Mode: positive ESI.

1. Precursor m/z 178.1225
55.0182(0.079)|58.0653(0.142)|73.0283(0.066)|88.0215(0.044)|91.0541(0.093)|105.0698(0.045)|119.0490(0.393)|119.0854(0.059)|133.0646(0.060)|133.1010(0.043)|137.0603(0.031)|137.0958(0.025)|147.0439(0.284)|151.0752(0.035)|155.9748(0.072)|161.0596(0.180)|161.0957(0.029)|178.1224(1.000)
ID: The ion is C11H16NO+. Eluted at 131 s.
Annotated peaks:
m/z 55.0182 C3H3O+ (C8H13N lost)
m/z 58.0653 C3H8N+ (C8H8O lost)
m/z 91.0541 C7H7+ (C4H9NO lost)
m/z 105.0698 C8H9+ (C3H7NO lost)
m/z 119.0490 C8H7O+ (C3H9N lost)
m/z 119.0854 C9H11+ (C2H5NO lost)
m/z 133.0646 C9H9O+ (C2H7N lost)
m/z 133.1010 C10H13+ (CH3NO lost)
m/z 137.0958 C9H13O+ (C2H3N lost)
m/z 161.0957 C11H13O+ (NH3 lost)
m/z 178.1224 C11H16NO+ (precursor)
Candidates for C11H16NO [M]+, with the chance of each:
trimethyl(phenacyl)azanium, C[N+](C)(C)CC(=O)c1ccccc1, p=0.33
something else, p=0.67

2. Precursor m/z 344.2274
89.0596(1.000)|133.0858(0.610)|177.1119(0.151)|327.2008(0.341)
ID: C14H30O8, seen as [M+NH4]+; assigned to heptaethylene glycol, OCCOCCOCCOCCOCCOCCOCCO. Likely class: Organooxygen compounds. Eluted at 136 s.
Annotated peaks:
m/z 89.0596 C4H9O2+ (*CCOCCO)
m/z 133.0858 C6H13O3+ (*CCOCCOCCO)
m/z 177.1119 C8H17O4+ (*CCOCCOCCOCCO)
m/z 327.2008 C14H31O8+ (NH3 lost)
Candidates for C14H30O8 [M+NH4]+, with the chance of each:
heptaethylene glycol, OCCOCCOCCOCCOCCOCCOCCO, p=0.96
something else, p=0.04

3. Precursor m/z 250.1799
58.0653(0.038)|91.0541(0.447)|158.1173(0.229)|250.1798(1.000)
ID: C15H24NO2+; most likely C15H24NO2 as [M]+. No structure assigned. Likely class: Benzene and substituted derivatives. Eluted at 137 s.
Annotated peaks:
m/z 58.0653 C3H8N+ (C12H16O2 lost)
m/z 91.0541 C7H7+ (C8H17NO2 lost)
m/z 158.1173 C8H16NO2+ (C7H8 lost)
m/z 250.1798 C15H24NO2+ (precursor)
Candidates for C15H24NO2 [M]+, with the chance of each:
C[N+](C)(CCCCCC(=O)O)Cc1ccccc1 (in silico), p=0.23
something else, p=0.77

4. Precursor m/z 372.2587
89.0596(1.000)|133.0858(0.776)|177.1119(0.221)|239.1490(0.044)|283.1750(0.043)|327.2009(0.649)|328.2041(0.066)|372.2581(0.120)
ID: C16H38NO8+; most likely C16H34O8 as [M+NH4]+. No structure assigned. Likely class: Organooxygen compounds. Eluted at 137 s.
Annotated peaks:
m/z 89.0596 C4H9O2+
m/z 133.0858 C6H13O3+
m/z 177.1119 C8H17O4+ (C8H21NO4 lost)
m/z 239.1490 C10H23O6+ (C6H15NO2 lost)
m/z 283.1750 C12H27O7+ (C4H11NO lost)
m/z 327.2009 C14H31O8+ (C2H7N lost)
m/z 372.2581 C16H38NO8+ (precursor)
Candidates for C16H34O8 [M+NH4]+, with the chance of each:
CCOCCOCCOCCOCCOCCOCCOCCO, p=0.20
something else, p=0.80

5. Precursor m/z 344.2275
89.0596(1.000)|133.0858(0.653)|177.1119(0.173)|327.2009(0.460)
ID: C14H30O8, seen as [M+NH4]+; assigned to heptaethylene glycol, OCCOCCOCCOCCOCCOCCOCCO. Likely class: Organooxygen compounds. Eluted at 146 s.
Annotated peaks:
m/z 89.0596 C4H9O2+ (*CCOCCO)
m/z 133.0858 C6H13O3+ (*CCOCCOCCO)
m/z 177.1119 C8H17O4+ (*CCOCCOCCOCCO)
m/z 327.2009 C14H31O8+ (NH3 lost)
Candidates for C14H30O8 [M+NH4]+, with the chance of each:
heptaethylene glycol, OCCOCCOCCOCCOCCOCCOCCO, p=0.96
something else, p=0.04

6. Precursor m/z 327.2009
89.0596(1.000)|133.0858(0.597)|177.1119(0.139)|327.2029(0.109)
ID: The ion is C14H31O8+. Likely class: Organooxygen compounds. Eluted at 146 s.
Annotated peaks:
m/z 89.0596 C4H9O2+
m/z 133.0858 C6H13O3+ (C8H18O5 lost)
m/z 177.1119 C8H17O4+ (C6H14O4 lost)
m/z 327.2029 C14H31O8+ (precursor)

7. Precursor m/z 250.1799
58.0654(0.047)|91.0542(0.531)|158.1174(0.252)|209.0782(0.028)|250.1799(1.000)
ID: C15H24NO2+; most likely C15H24NO2 as [M]+. No structure assigned. Likely class: Benzene and substituted derivatives. Eluted at 147 s.
Annotated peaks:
m/z 58.0654 C3H8N+ (C12H16O2 lost)
m/z 91.0542 C7H7+ (C8H17NO2 lost)
m/z 158.1174 C8H16NO2+ (C7H8 lost)
m/z 250.1799 C15H24NO2+ (precursor)
Candidates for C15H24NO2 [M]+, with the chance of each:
C[N+](C)(CCCCCC(=O)O)Cc1ccccc1 (in silico), p=0.23
something else, p=0.77

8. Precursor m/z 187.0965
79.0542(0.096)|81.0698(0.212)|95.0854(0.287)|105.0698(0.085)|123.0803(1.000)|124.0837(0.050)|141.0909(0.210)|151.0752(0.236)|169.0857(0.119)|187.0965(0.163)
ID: The ion is C9H15O4+. Eluted at 148 s.
Annotated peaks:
m/z 79.0542 C6H7+ (C3H8O4 lost)
m/z 81.0698 C6H9+ (C3H6O4 lost)
m/z 95.0854 C7H11+ (C2H4O4 lost)
m/z 105.0698 C8H9+ (CH6O4 lost)
m/z 123.0803 C8H11O+ (CH2O2 + H2O lost)
m/z 141.0909 C8H13O2+ (CH2O2 lost)
m/z 151.0752 C9H11O2+ (2 H2O lost)
m/z 169.0857 C9H13O3+ (H2O lost)
m/z 187.0965 C9H15O4+ (precursor)

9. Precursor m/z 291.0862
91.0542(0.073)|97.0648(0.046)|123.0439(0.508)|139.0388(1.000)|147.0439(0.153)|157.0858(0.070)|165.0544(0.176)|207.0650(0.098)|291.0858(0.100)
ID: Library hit: epicatechin; C15H14O6; [M+H]+; Oc1cc(O)cc2c1CC(O)C(c1ccc(O)c(O)c1)O2. Ambiguous: 3`,4,4`,5,7-Pentahydroxyflavan (Oc1cc(O)c2c(c1)OC(c1ccc(O)c(O)c1)CC2O) fits too. Compound class: Phenylpropanoids and polyketides / Flavonoids. Eluted at 152 s.
Annotated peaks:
m/z 123.0439 C7H7O2+ (C8H8O4 lost)
m/z 139.0388 C7H7O3+ (C8H8O3 lost)
m/z 147.0439 C9H7O2+ (C6H8O4 lost)
m/z 165.0544 C9H9O3+ (C6H6O3 lost)
m/z 207.0650 C11H11O4+ (C4H4O2 lost)
m/z 291.0858 C15H15O6+ (precursor)

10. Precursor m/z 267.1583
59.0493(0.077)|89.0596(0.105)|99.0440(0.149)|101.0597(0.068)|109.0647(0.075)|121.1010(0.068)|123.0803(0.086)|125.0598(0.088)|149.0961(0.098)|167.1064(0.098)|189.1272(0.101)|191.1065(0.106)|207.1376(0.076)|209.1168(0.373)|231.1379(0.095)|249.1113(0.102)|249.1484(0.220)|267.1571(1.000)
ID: Unknown. Eluted at 153 s.

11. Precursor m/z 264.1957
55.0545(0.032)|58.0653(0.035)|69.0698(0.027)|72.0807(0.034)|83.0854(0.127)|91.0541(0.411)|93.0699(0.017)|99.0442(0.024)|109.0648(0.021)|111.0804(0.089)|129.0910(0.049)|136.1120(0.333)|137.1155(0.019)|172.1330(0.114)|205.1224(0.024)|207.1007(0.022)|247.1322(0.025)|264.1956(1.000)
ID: The ion is C16H26NO2+. Eluted at 153 s.
Annotated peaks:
m/z 55.0545 C4H7+
m/z 58.0653 C3H8N+
m/z 69.0698 C5H9+ (C11H17NO2 lost)
m/z 72.0807 C4H10N+ (C12H16O2 lost)
m/z 83.0854 C6H11+ (C10H15NO2 lost)
m/z 91.0541 C7H7+ (C9H19NO2 lost)
m/z 93.0699 C7H9+ (C9H17NO2 lost)
m/z 99.0442 C5H7O2+ (C11H19N lost)
m/z 109.0648 C7H9O+ (C9H17NO lost)
m/z 111.0804 C7H11O+ (C9H15NO lost)
m/z 129.0910 C7H13O2+ (C9H13N lost)
m/z 136.1120 C9H14N+ (C7H12O2 lost)
m/z 172.1330 C9H18NO2+ (C7H8 lost)
m/z 205.1224 C13H17O2+ (C3H9N lost)
m/z 264.1956 C16H26NO2+ (precursor)

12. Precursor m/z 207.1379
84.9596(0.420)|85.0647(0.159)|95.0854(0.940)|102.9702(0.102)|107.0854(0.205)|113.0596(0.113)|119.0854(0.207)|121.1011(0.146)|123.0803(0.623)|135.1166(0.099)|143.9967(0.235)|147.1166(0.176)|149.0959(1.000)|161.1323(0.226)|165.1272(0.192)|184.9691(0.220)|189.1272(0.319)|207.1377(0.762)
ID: The ion is C13H19O2+. Eluted at 156 s.
Annotated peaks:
m/z 85.0647 C5H9O+ (C8H10O lost)
m/z 95.0854 C7H11+ (C6H8O2 lost)
m/z 107.0854 C8H11+ (C5H8O2 lost)
m/z 113.0596 C6H9O2+ (C7H10 lost)
m/z 119.0854 C9H11+ (C4H8O2 lost)
m/z 121.1011 C9H13+ (C4H6O2 lost)
m/z 123.0803 C8H11O+ (C5H8O lost)
m/z 135.1166 C10H15+ (C3H4O2 lost)
m/z 147.1166 C11H15+ (C2H4O2 lost)
m/z 149.0959 C10H13O+ (C3H6O lost)
m/z 161.1323 C12H17+ (CH2O2 lost)
m/z 165.1272 C11H17O+ (C2H2O lost)
m/z 189.1272 C13H17O+ (H2O lost)
m/z 207.1377 C13H19O2+ (precursor)

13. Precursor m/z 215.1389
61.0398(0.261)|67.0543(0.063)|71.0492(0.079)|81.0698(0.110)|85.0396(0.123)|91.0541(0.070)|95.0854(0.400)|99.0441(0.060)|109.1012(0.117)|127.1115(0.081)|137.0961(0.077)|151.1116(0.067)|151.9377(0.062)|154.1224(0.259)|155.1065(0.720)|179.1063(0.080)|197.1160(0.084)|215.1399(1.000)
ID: C10H19N2O3+; most likely C10H18N2O3 as [M+H]+. No structure assigned. Eluted at 158 s.
Annotated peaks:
m/z 67.0543 C5H7+ (C5H12N2O3 lost)
m/z 71.0492 C4H7O+ (C6H12N2O2 lost)
m/z 81.0698 C6H9+ (C4H10N2O3 lost)
m/z 85.0396 C3H5N2O+ (C7H14O2 lost)
m/z 91.0541 C7H7+ (C3H12N2O3 lost)
m/z 95.0854 C7H11+ (C3H8N2O3 lost)
m/z 99.0441 C5H7O2+ (C5H12N2O lost)
m/z 109.1012 C8H13+ (C2H6N2O3 lost)
m/z 127.1115 C8H15O+ (C2H4N2O2 lost)
m/z 137.0961 C9H13O+ (CH6N2O2 lost)
m/z 154.1224 C9H16NO+ (CH3NO2 lost)
m/z 155.1065 C9H15O2+ (CH4N2O lost)
m/z 215.1399 C10H19N2O3+ (precursor)
Candidates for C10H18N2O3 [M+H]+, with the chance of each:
Dethiobiotin, CC1NC(=O)NC1CCCCCC(=O)O, p=0.33
something else, p=0.67

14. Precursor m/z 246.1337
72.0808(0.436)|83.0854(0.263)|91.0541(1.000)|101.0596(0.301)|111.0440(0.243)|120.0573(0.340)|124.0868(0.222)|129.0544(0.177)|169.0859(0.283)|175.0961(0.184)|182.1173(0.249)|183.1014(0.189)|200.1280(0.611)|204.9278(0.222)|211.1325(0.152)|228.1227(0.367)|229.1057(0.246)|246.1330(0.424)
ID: C11H20NO5+; most likely C11H19NO5 as [M+H]+. No structure assigned. Likely class: Carboxylic acids and derivatives. Eluted at 159 s.
Annotated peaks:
m/z 72.0808 C4H10N+ (C7H10O5 lost)
m/z 83.0854 C6H11+ (C5H9NO5 lost)
m/z 91.0541 C7H7+ (C4H13NO5 lost)
m/z 101.0596 C5H9O2+ (C6H11NO3 lost)
m/z 111.0440 C6H7O2+ (C5H13NO3 lost)
m/z 120.0573 C8H8O+•
m/z 129.0544 C6H9O3+ (C5H11NO2 lost)
m/z 169.0859 C9H13O3+ (C2H7NO2 lost)
m/z 175.0961 C8H15O4+ (C3H5NO lost)
m/z 182.1173 C10H16NO2+ (CH2O2 + H2O lost)
m/z 183.1014 C10H15O3+ (CH5NO2 lost)
m/z 200.1280 C10H18NO3+ (CH2O2 lost)
m/z 228.1227 C11H18NO4+ (H2O lost)
m/z 246.1330 C11H20NO5+ (precursor)

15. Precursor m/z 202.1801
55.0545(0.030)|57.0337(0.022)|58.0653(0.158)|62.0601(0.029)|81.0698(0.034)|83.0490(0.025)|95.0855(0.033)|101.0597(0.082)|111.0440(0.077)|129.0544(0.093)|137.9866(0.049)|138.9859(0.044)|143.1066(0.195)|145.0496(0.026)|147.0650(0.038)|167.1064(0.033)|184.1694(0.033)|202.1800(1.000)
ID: The ion is C11H24NO2+. Eluted at 163 s.
Annotated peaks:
m/z 55.0545 C4H7+ (C7H17NO2 lost)
m/z 57.0337 C3H5O+ (C8H19NO lost)
m/z 58.0653 C3H8N+ (C8H16O2 lost)
m/z 62.0601 C2H8NO+ (C9H16O lost)
m/z 81.0698 C6H9+ (C5H15NO2 lost)
m/z 83.0490 C5H7O+ (C6H17NO lost)
m/z 95.0855 C7H11+ (C4H13NO2 lost)
m/z 101.0597 C5H9O2+ (C6H15N lost)
m/z 143.1066 C8H15O2+ (C3H9N lost)
m/z 184.1694 C11H22NO+ (H2O lost)
m/z 202.1800 C11H24NO2+ (precursor)
Candidates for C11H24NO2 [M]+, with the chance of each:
Hexanoylcholine, CCCCCC(=O)OCC[N+](C)(C)C, p=0.19
something else, p=0.81

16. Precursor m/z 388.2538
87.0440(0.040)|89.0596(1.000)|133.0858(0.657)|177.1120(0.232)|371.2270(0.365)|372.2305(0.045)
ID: C16H34O9, seen as [M+NH4]+; assigned to Octaethylene glycol, OCCOCCOCCOCCOCCOCCOCCOCCO. Likely class: Organooxygen compounds. Eluted at 164 s.
Annotated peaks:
m/z 87.0440 C4H7O2+
m/z 89.0596 C4H9O2+ (*CCOCCO)
m/z 133.0858 C6H13O3+ (*CCOCCOCCO)
m/z 177.1120 C8H17O4+ (*CCOCCOCCOCCO)
m/z 371.2270 C16H35O9+ (NH3 lost)
Candidates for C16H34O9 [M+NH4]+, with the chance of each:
Octaethylene glycol, OCCOCCOCCOCCOCCOCCOCCOCCO, p=0.91
something else, p=0.09

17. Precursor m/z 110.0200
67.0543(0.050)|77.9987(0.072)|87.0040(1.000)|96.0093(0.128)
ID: Unknown. Eluted at 164 s.

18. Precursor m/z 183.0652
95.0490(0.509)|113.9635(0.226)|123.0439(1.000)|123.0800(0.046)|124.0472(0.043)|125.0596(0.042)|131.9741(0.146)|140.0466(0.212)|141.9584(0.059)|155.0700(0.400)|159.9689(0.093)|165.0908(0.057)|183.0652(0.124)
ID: C9H10O4, seen as [M+H]+. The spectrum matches Syringaldehyde, COc1cc(C=O)cc(OC)c1O (MSI level 2). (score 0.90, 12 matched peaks). Eluted at 165 s.
Annotated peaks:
m/z 95.0490 C6H7O+ (C3H4O3 lost)
m/z 123.0439 C7H7O2+ (C2H4O2 lost)
m/z 140.0466 C7H8O3+•
m/z 155.0700 C8H11O3+ (CO lost)
m/z 183.0652 C9H11O4+ (precursor)

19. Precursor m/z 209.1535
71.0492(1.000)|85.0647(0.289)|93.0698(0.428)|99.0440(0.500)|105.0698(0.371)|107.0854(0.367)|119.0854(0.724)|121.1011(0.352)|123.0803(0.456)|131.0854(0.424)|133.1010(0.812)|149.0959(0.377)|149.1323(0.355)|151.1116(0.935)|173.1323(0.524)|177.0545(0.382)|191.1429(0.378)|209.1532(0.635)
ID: The ion is C13H21O2+. Eluted at 167 s.
Annotated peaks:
m/z 71.0492 C4H7O+ (C9H14O lost)
m/z 85.0647 C5H9O+ (C8H12O lost)
m/z 93.0698 C7H9+ (C6H12O2 lost)
m/z 99.0440 C5H7O2+ (C8H14 lost)
m/z 105.0698 C8H9+ (C5H12O2 lost)
m/z 107.0854 C8H11+ (C5H10O2 lost)
m/z 119.0854 C9H11+ (C4H10O2 lost)
m/z 121.1011 C9H13+ (C4H8O2 lost)
m/z 123.0803 C8H11O+ (C5H10O lost)
m/z 131.0854 C10H11+ (C3H10O2 lost)
m/z 133.1010 C10H13+ (C3H8O2 lost)
m/z 149.0959 C10H13O+ (C3H8O lost)
m/z 149.1323 C11H17+ (C2H4O2 lost)
m/z 151.1116 C10H15O+ (C3H6O lost)
m/z 173.1323 C13H17+ (2 H2O lost)
m/z 191.1429 C13H19O+ (H2O lost)
m/z 209.1532 C13H21O2+ (precursor)

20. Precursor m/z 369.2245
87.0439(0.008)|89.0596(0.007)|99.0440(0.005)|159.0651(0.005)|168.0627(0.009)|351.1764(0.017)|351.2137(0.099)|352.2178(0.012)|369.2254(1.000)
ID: C18H34NaO6+; most likely C18H34O6 as [M+Na]+. No structure assigned. Eluted at 172 s.
Annotated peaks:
m/z 87.0439 C4H7O2+
m/z 89.0596 C4H9O2+
m/z 99.0440 C5H7O2+
m/z 159.0651 C7H11O4+
m/z 351.2137 C18H32NaO5+ (H2O lost)
m/z 369.2254 C18H34NaO6+ (precursor)
Candidates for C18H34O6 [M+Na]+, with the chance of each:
Phloionic acid, O=C(O)CCCCCCCC(O)C(O)CCCCCCCC(=O)O, p=0.14
13-(2,3-dihydroxycyclopentyl)-6,7-dihydroxytridecanoic acid, O=C(O)CCCCC(O)C(O)CCCCCCC1CCC(O)C1O, p=0.03
something else, p=0.83

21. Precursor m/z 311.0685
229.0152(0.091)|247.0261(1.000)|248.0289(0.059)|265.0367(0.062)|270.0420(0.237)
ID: No confident match or formula. Eluted at 174 s.

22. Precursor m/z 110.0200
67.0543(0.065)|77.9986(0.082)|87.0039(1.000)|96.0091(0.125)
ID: Not annotated. Eluted at 175 s.

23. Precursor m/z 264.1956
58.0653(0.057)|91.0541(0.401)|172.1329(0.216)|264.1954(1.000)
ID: C16H26NO2+; most likely C16H26NO2 as [M]+. No structure assigned. Likely class: Benzene and substituted derivatives. Eluted at 176 s.
Annotated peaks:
m/z 58.0653 C3H8N+
m/z 91.0541 C7H7+ (C9H19NO2 lost)
m/z 172.1329 C9H18NO2+ (C7H8 lost)
m/z 264.1954 C16H26NO2+ (precursor)
Candidates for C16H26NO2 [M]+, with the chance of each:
C[N+](C)(CCCCCCC(=O)O)Cc1ccccc1 (in silico), p=0.18
something else, p=0.82

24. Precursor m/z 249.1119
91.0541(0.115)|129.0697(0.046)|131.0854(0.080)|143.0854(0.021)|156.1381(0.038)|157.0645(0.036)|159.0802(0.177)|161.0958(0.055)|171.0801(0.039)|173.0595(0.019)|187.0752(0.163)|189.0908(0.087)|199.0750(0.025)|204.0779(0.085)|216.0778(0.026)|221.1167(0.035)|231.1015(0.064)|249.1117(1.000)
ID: The ion is C14H17O4+. Eluted at 176 s.
Annotated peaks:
m/z 91.0541 C7H7+ (C7H10O4 lost)
m/z 129.0697 C10H9+ (C4H8O4 lost)
m/z 131.0854 C10H11+ (C4H6O4 lost)
m/z 143.0854 C11H11+ (C3H6O4 lost)
m/z 157.0645 C11H9O+ (C3H8O3 lost)
m/z 159.0802 C11H11O+ (C3H6O3 lost)
m/z 161.0958 C11H13O+ (C3H4O3 lost)
m/z 171.0801 C12H11O+ (C2H6O3 lost)
m/z 173.0595 C11H9O2+ (C3H8O2 lost)
m/z 187.0752 C12H11O2+ (C2H6O2 lost)
m/z 189.0908 C12H13O2+ (C2H4O2 lost)
m/z 199.0750 C13H11O2+ (CH6O2 lost)
m/z 204.0779 C12H12O3+•
m/z 216.0778 C13H12O3+•
m/z 221.1167 C13H17O3+ (CO lost)
m/z 231.1015 C14H15O3+ (H2O lost)
m/z 249.1117 C14H17O4+ (precursor)

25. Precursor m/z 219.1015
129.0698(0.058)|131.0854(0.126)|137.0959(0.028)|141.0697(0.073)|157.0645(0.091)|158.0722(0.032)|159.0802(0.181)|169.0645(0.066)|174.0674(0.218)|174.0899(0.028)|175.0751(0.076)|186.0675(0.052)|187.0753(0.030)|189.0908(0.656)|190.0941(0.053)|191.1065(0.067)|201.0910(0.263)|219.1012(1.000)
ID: The ion is C13H15O3+. Eluted at 177 s.
Annotated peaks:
m/z 129.0698 C10H9+ (C3H6O3 lost)
m/z 131.0854 C10H11+ (C3H4O3 lost)
m/z 137.0959 C9H13O+ (C4H2O2 lost)
m/z 141.0697 C11H9+ (C2H6O3 lost)
m/z 157.0645 C11H9O+ (C2H6O2 lost)
m/z 159.0802 C11H11O+ (C2H4O2 lost)
m/z 169.0645 C12H9O+ (CH6O2 lost)
m/z 174.0674 C11H10O2+•
m/z 175.0751 C11H11O2+ (C2H4O lost)
m/z 187.0753 C12H11O2+ (CH4O lost)
m/z 189.0908 C12H13O2+ (CH2O lost)
m/z 191.1065 C12H15O2+ (CO lost)
m/z 201.0910 C13H13O2+ (H2O lost)
m/z 219.1012 C13H15O3+ (precursor)

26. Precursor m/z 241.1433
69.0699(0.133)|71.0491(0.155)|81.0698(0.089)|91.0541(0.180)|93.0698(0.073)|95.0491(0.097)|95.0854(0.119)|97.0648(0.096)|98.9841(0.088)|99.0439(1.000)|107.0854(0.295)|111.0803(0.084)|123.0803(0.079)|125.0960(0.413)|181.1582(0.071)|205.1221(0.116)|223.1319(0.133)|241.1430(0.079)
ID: C13H21O4+; most likely C13H20O4 as [M+H]+. No structure assigned. Eluted at 182 s.
Annotated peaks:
m/z 69.0699 C5H9+ (C8H12O4 lost)
m/z 71.0491 C4H7O+ (C9H14O3 lost)
m/z 81.0698 C6H9+ (C7H12O4 lost)
m/z 91.0541 C7H7+ (C6H14O4 lost)
m/z 93.0698 C7H9+ (C6H12O4 lost)
m/z 95.0491 C6H7O+ (C7H14O3 lost)
m/z 95.0854 C7H11+ (C6H10O4 lost)
m/z 97.0648 C6H9O+ (C7H12O3 lost)
m/z 99.0439 C5H7O2+ (C8H14O2 lost)
m/z 107.0854 C8H11+ (C5H10O4 lost)
m/z 111.0803 C7H11O+ (C6H10O3 lost)
m/z 123.0803 C8H11O+ (C5H10O3 lost)
m/z 125.0960 C8H13O+ (C5H8O3 lost)
m/z 205.1221 C13H17O2+ (2 H2O lost)
m/z 223.1319 C13H19O3+ (H2O lost)
m/z 241.1430 C13H21O4+ (precursor)

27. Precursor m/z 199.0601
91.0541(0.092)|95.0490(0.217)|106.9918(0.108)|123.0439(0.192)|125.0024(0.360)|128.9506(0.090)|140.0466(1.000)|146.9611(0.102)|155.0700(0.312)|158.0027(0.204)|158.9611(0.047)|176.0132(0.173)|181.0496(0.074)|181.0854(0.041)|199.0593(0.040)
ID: C9H11O5+; most likely C9H10O5 as [M+H]+. No structure assigned. Eluted at 183 s.
Annotated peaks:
m/z 91.0541 C7H7+ (C2H4O5 lost)
m/z 95.0490 C6H7O+ (C3H4O4 lost)
m/z 123.0439 C7H7O2+ (C2H4O3 lost)
m/z 140.0466 C7H8O3+•
m/z 155.0700 C8H11O3+ (CO2 lost)
m/z 181.0496 C9H9O4+ (H2O lost)
m/z 199.0593 C9H11O5+ (precursor)
Candidates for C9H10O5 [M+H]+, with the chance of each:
Syringic acid, COc1cc(C(=O)O)cc(OC)c1O, p=0.30
3-Hydroxy-4,5-dimethoxybenzoic acid, COc1cc(C(=O)O)cc(O)c1OC, p=0.24
something else, p=0.46

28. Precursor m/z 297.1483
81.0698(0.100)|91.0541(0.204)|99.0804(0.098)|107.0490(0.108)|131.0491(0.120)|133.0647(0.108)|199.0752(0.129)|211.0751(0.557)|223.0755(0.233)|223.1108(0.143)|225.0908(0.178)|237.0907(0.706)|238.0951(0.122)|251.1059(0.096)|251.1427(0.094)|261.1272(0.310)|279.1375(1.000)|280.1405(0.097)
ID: The ion is C19H21O3+. Eluted at 187 s.
Annotated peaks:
m/z 81.0698 C6H9+
m/z 91.0541 C7H7+
m/z 99.0804 C6H11O+ (C13H10O2 lost)
m/z 107.0490 C7H7O+ (C12H14O2 lost)
m/z 131.0491 C9H7O+ (C10H14O2 lost)
m/z 133.0647 C9H9O+ (C10H12O2 lost)
m/z 199.0752 C13H11O2+ (C6H10O lost)
m/z 211.0751 C14H11O2+ (C5H10O lost)
m/z 223.0755 C15H11O2+ (C4H10O lost)
m/z 223.1108 C16H15O+ (C3H6O2 lost)
m/z 225.0908 C15H13O2+ (C4H8O lost)
m/z 237.0907 C16H13O2+ (C3H8O lost)
m/z 251.1059 C17H15O2+ (C2H6O lost)
m/z 251.1427 C18H19O+ (CH2O2 lost)
m/z 261.1272 C19H17O+ (2 H2O lost)
m/z 279.1375 C19H19O2+ (H2O lost)

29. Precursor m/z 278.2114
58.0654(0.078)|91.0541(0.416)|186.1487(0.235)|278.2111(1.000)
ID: C17H28NO2+; most likely C17H28NO2 as [M]+. No structure assigned. Likely class: Benzene and substituted derivatives. Eluted at 195 s.
Annotated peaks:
m/z 58.0654 C3H8N+
m/z 91.0541 C7H7+ (C10H21NO2 lost)
m/z 186.1487 C10H20NO2+ (C7H8 lost)
m/z 278.2111 C17H28NO2+ (precursor)
Candidates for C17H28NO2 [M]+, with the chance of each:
C[N+](C)(CCCCCCCC(=O)O)Cc1ccccc1 (in silico), p=0.24
something else, p=0.76

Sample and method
Source given for the study: built environment
MS platform: Q Exactive
Preparation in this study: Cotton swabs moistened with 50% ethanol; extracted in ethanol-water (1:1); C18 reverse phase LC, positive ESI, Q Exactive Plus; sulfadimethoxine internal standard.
This injection: material: metal surface swab; extract: 50% ethanol; surface location: door_handle_lab; method: C18 positive ESI Q Exactive Plus; setting: research building
Project: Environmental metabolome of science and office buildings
